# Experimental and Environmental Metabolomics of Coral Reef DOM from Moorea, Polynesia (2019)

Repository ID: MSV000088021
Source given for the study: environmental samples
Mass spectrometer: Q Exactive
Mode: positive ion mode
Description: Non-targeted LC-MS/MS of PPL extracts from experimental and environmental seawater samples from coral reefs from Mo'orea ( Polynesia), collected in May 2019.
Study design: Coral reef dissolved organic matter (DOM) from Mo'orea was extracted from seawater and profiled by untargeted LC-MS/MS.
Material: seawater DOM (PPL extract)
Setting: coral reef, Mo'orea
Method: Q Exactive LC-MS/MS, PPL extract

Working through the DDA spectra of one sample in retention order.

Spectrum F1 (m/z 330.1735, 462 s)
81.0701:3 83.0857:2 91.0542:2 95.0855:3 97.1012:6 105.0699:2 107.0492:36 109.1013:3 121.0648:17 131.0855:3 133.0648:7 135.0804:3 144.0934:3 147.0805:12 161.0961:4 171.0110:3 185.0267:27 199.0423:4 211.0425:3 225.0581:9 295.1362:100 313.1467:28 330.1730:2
C16H28NO4S+; most likely C16H24O4S as [M+NH4]+. No structure assigned.
Annotated peaks: 97.1012 C7H13+; 107.0492 C7H7O+; 121.0648 C8H9O+; 133.0648 C9H9O+; 147.0805 C10H11O+; 161.0961 C11H13O+; 185.0267 C8H9O3S+; 295.1362 C16H23O3S+ (loss of H2O + NH3); 313.1467 C16H25O4S+ (loss of NH3); 330.1730 C16H28NO4S+ (precursor)

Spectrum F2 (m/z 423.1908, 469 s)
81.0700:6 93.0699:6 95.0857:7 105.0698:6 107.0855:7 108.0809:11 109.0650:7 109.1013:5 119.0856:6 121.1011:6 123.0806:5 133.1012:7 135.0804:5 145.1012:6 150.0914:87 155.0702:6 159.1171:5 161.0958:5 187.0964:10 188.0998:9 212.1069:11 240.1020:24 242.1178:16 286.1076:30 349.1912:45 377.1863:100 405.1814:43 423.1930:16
C24H27N2O5+; most likely C24H26N2O5 as [M+H]+. No structure assigned.
Annotated peaks: 81.0700 C6H9+; 93.0699 C7H9+; 95.0857 C7H11+; 105.0698 C8H9+; 107.0855 C8H11+; 108.0809 C7H10N+; 109.0650 C7H9O+; 109.1013 C8H13+; 119.0856 C9H11+; 121.1011 C9H13+; 123.0806 C8H11O+; 133.1012 C10H13+; 135.0804 C9H11O+; 145.1012 C11H13+; 150.0914 C9H12NO+; 155.0702 C8H11O3+; 159.1171 C12H15+; 161.0958 C11H13O+; 187.0964 C9H15O4+; 212.1069 C14H14NO+; 240.1020 C15H14NO2+; 242.1178 C15H16NO2+; 286.1076 C16H16NO4+; 349.1912 C22H25N2O2+ (loss of C2H2O3); 377.1863 C23H25N2O3+ (loss of CH2O2); 405.1814 C24H25N2O4+ (loss of H2O); 423.1930 C24H27N2O5+ (precursor)

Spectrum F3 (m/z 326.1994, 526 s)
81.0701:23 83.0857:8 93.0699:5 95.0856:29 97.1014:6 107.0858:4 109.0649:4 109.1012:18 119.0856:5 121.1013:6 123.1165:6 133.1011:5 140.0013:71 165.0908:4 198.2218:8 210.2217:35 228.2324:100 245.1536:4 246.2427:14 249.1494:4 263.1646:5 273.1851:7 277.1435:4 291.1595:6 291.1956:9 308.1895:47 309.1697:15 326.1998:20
C14H32NO5S+; most likely C14H31NO5S as [M+H]+. No structure assigned.
Annotated peaks: 81.0701 C6H9+; 83.0857 C6H11+; 93.0699 C7H9+; 95.0856 C7H11+; 97.1014 C7H13+; 107.0858 C8H11+; 109.1012 C8H13+; 119.0856 C9H11+; 121.1013 C9H13+; 123.1165 C9H15+; 133.1011 C10H13+; 140.0013 C2H6NO4S+; 165.0908 C10H13O2+; 198.2218 C13H28N+; 228.2324 C14H30NO+ (loss of H2O4S); 246.2427 C14H32NO2+ (loss of SO3); 308.1895 C14H30NO4S+ (loss of H2O); 326.1998 C14H32NO5S+ (precursor)
Structure candidates for C14H31NO5S [M+H]+, most likely first: CCCCCCCCCCCC(O)C(N)COS(=O)(=O)O (in silico): 14%; none of these: 86%

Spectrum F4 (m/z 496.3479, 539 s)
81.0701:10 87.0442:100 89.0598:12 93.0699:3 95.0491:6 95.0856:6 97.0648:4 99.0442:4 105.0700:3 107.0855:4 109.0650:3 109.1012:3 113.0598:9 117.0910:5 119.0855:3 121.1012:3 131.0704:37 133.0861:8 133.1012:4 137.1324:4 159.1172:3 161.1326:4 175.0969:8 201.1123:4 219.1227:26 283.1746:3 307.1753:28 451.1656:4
C24H50NO9+; most likely C24H46O9 as [M+NH4]+. No structure assigned.
Annotated peaks: 81.0701 C6H9+; 87.0442 C4H7O2+; 89.0598 C4H9O2+; 95.0491 C6H7O+; 95.0856 C7H11+; 97.0648 C6H9O+; 99.0442 C5H7O2+; 113.0598 C6H9O2+; 117.0910 C6H13O2+; 131.0704 C6H11O3+; 133.0861 C6H13O3+; 137.1324 C10H17+; 175.0969 C8H15O4+; 219.1227 C10H19O5+; 307.1753 C14H27O7+

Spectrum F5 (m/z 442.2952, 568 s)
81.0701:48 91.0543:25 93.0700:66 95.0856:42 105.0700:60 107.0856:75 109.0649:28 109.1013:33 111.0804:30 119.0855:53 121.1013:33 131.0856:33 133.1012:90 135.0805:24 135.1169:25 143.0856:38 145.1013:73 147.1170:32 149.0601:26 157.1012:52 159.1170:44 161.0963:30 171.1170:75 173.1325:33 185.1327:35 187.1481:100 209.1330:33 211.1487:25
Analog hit: FA 22:6 amide of glycine | [M+H]+ | delta +56.0262 | +C3H4O. Ion C27H40NO4+, neutral C27H39NO4. The link is tentative.
Annotated peaks: 81.0701 C6H9+; 91.0543 C7H7+; 93.0700 C7H9+; 95.0856 C7H11+; 105.0700 C8H9+; 107.0856 C8H11+; 109.1013 C8H13+; 111.0804 C7H11O+; 119.0855 C9H11+; 121.1013 C9H13+; 131.0856 C10H11+; 133.1012 C10H13+; 135.0805 C9H11O+; 135.1169 C10H15+; 143.0856 C11H11+; 145.1013 C11H13+; 147.1170 C11H15+; 157.1012 C12H13+; 159.1170 C12H15+; 161.0963 C11H13O+; 171.1170 C13H15+; 173.1325 C13H17+; 185.1327 C14H17+; 187.1481 C14H19+; 209.1330 C16H17+; 211.1487 C16H19+

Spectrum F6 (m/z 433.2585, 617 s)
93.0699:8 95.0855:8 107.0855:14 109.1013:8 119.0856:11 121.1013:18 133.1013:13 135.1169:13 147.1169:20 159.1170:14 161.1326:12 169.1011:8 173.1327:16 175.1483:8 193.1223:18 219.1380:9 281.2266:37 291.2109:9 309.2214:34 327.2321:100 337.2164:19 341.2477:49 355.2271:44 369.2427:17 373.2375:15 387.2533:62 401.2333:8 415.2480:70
Ion formula C25H37O6+; adduct and structure open.
Annotated peaks: 93.0699 C7H9+; 95.0855 C7H11+; 107.0855 C8H11+; 109.1013 C8H13+; 119.0856 C9H11+; 121.1013 C9H13+; 133.1013 C10H13+; 135.1169 C10H15+; 147.1169 C11H15+; 159.1170 C12H15+; 161.1326 C12H17+; 169.1011 C13H13+; 173.1327 C13H17+; 175.1483 C13H19+; 193.1223 C12H17O2+; 219.1380 C14H19O2+; 281.2266 C21H29+; 291.2109 C22H27+; 309.2214 C22H29O+; 327.2321 C22H31O2+; 337.2164 C23H29O2+ (loss of C2H8O4); 341.2477 C23H33O2+ (loss of C2H4O4); 355.2271 C23H31O3+ (loss of C2H6O3); 369.2427 C24H33O3+ (loss of CH2O2 + H2O); 373.2375 C23H33O4+ (loss of C2H4O2); 387.2533 C24H35O4+ (loss of CH2O2); 401.2333 C24H33O5+ (loss of CH4O); 415.2480 C25H35O5+ (loss of H2O)

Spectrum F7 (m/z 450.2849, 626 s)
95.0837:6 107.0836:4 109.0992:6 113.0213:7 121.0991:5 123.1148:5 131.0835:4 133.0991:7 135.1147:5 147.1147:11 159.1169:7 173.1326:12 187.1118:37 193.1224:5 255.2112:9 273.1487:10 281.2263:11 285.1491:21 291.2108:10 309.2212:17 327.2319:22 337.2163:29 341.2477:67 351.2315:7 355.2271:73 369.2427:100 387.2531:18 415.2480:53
C25H40NO6+; most likely C25H36O6 as [M+NH4]+. No structure assigned.
Annotated peaks: 159.1169 C12H15+; 173.1326 C13H17+; 187.1118 C13H15O+; 193.1224 C12H17O2+; 255.2112 C19H27+; 273.1487 C17H21O3+; 281.2263 C21H29+; 291.2108 C22H27+; 309.2212 C22H29O+; 327.2319 C22H31O2+; 337.2163 C23H29O2+; 341.2477 C23H33O2+; 351.2315 C24H31O2+ (loss of CH9NO4); 355.2271 C23H31O3+ (loss of C2H9NO3); 369.2427 C24H33O3+ (loss of CH7NO3); 387.2531 C24H35O4+ (loss of CH5NO2); 415.2480 C25H35O5+ (loss of H2O + NH3)

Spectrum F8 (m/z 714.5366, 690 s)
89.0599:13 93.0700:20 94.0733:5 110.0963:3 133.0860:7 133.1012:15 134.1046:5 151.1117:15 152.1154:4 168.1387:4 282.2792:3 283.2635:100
C36H76NO12+; most likely C36H72O12 as [M+NH4]+. No structure assigned. Class: Fatty Acyls.
Annotated peaks: 89.0599 C4H9O2+; 93.0700 C7H9+; 133.0860 C6H13O3+; 133.1012 C10H13+; 151.1117 C10H15O+; 168.1387 C10H18NO+; 283.2635 C18H35O2+
Structure candidates for C36H72O12 [M+NH4]+, most likely first: CCCCCCCCCCCCCCCC(=O)OCCOCCOCCOCCOCCOCCOCCOCCOCCOCCO: 51%; none of these: 49%
